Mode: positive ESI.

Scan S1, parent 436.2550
**VS (> 70 %)** 213.1127 [C11H17O4+]	227.1276 [C12H19O4+]	125.0959 [C8H13O+]
**S (30–70 %)** 231.1240 [C11H19O5+]	189.1145 [C12H15NO+•]	417.2595	175.0945	245.1378 [C12H21O5+ (loss of C8H17NO4)]	157.0878 [C11H11N+•]	171.1024 [C9H15O3+]	401.2157 [C20H33O8+ (loss of H2O + NH3)]
**M (10–30 %)** 383.2119	228.1279	107.0853 [C8H11+]
Annotation: The ion is C20H38NO9+. tR 4.1 min.

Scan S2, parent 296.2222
**VS (> 70 %)** 107.0485 [C7H7O+ (loss of C10H23NO2)]
**M (10–30 %)** 121.1059	119.0886	163.1143	165.0930	189.0428
**W (≤ 10 %)** 235.0939	166.0822	219.1696	205.0375	97.0651 [C6H9O+ (loss of C11H21NO2)]	151.0038	219.1215	233.2272
Annotation: The ion is C17H30NO3+. tR 5.5 min.

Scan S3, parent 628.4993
**VS (> 70 %)** 89.0593 [C4H9O2+]	133.0862 [C6H13O3+]
**S (30–70 %)** 177.1119 [C8H17O4+]
**M (10–30 %)** 611.4701 [C32H67O10+ (loss of NH3)]	345.2392	415.2504	628.4974 [C32H70NO10+ (precursor)]	349.2726	299.1936	87.0439 [C4H7O2+]	125.0934	131.0746	411.3672	283.1732
Annotation: Ion C32H70NO10+, likely [M+NH4]+ of C32H66O10; structure open. tR 7.2 min.
Structure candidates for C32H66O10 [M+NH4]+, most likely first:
  CCCCCCCCCCCCCCOCCOCCOCCOCCOCCOCCOCCOCCOCCO 0.45
  not listed 0.55

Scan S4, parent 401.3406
**VS (> 70 %)** 401.3406 [C27H45O2+ (precursor)]
**S (30–70 %)** 383.3297 [C27H43O+ (loss of H2O)]	175.1118 [C12H15O+]	157.1012 [C12H13+]
**M (10–30 %)** 159.1159 [C12H15+]	145.1013 [C11H13+]	151.1464	95.0857 [C7H11+]	365.3201 [C27H41+ (loss of 2 H2O)]	384.3362	199.1469	173.1343	133.1017 [C10H13+]	185.1307
Annotation: Ion C27H45O2+, likely [M+H]+ of C27H44O2; structure open. tR 8.1 min.
Structure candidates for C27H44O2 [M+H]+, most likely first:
  7-Oxocholesterol, CC(C)CCCC(C)C1CCC2C3C(=O)C=C4CC(O)CCC4(C)C3CCC12C 0.30
  CC(C)CCCC(C)C1CCC2C3C(C=O)=C4CC(O)CCC4(C)C3CCC12C 0.05
  alfacalcidol, C=C1C(=CC=C2CCCC3(C)C2CCC3C(C)CCCC(C)C)CC(O)CC1O 0.05
  not listed 0.60

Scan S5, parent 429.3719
**VS (> 70 %)** 429.3723 [C29H49O2+ (precursor)]
**M (10–30 %)** 411.3606 [C29H47O+ (loss of H2O)]	175.1113 [C12H15O+]	135.1176 [C10H15+]	393.3489	95.0855 [C7H11+]	159.1163 [C12H15+]	157.1011 [C12H13+]	173.1311
**W (≤ 10 %)** 147.1165 [C11H15+]	412.3687 [C29H48O+•]	145.1026	163.1124 [C11H15O+]	177.1252
Annotation: Ion C29H49O2+, likely [M+H]+ of C29H48O2; structure open. Class: Steroids and steroid derivatives. tR 8.5 min.
Structure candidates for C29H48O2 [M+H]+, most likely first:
  CCC(CCC(C)C1CCC2C3C(=O)C=C4CC(O)CCC4(C)C3CCC12C)C(C)C 0.16
  CCC(CCC(C)C1CCC2C3C(C=O)=C4CC(O)CCC4(C)C3CCC12C)C(C)C 0.06
  1alpha-Hydroxyvitamin D5, C=C1C(=CC=C2CCCC3(C)C2CCC3C(C)CCC(CC)C(C)C)CC(O)CC1O 0.03
  not listed 0.75

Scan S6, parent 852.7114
**VS (> 70 %)** 283.2632 [C18H35O2+]
**S (30–70 %)** 255.2319 [C16H31O2+]	269.2473 [C17H33O2+]
**M (10–30 %)** 284.2670	852.7101 [C47H98NO11+ (precursor)]
**W (≤ 10 %)** 256.2349	270.2508	177.1128
Annotation: Ion C47H98NO11+, likely [M+NH4]+ of C47H94O11; structure open. tR 9.1 min.
Structure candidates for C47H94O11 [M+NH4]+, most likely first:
  CCCCCCCCCCCCCCCC(=O)OCCOCCOCCOCCOCCOCCOCCOCCOCCOCCCCCCCCCCCCC 0.47
  not listed 0.53

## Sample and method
Species: Homo sapiens
Instrument: maXis
Study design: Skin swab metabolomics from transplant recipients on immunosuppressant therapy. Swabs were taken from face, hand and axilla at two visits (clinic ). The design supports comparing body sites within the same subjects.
Sample: time: lab visit; treatment: immunosuppressant therapy after organ transplant; extract: methanol 100%; material: face skin swab; side: Right; method: reverse phase C18, ESI positive, maXis Impact HD; clinical group: transplant recipients, chronic illness
Study: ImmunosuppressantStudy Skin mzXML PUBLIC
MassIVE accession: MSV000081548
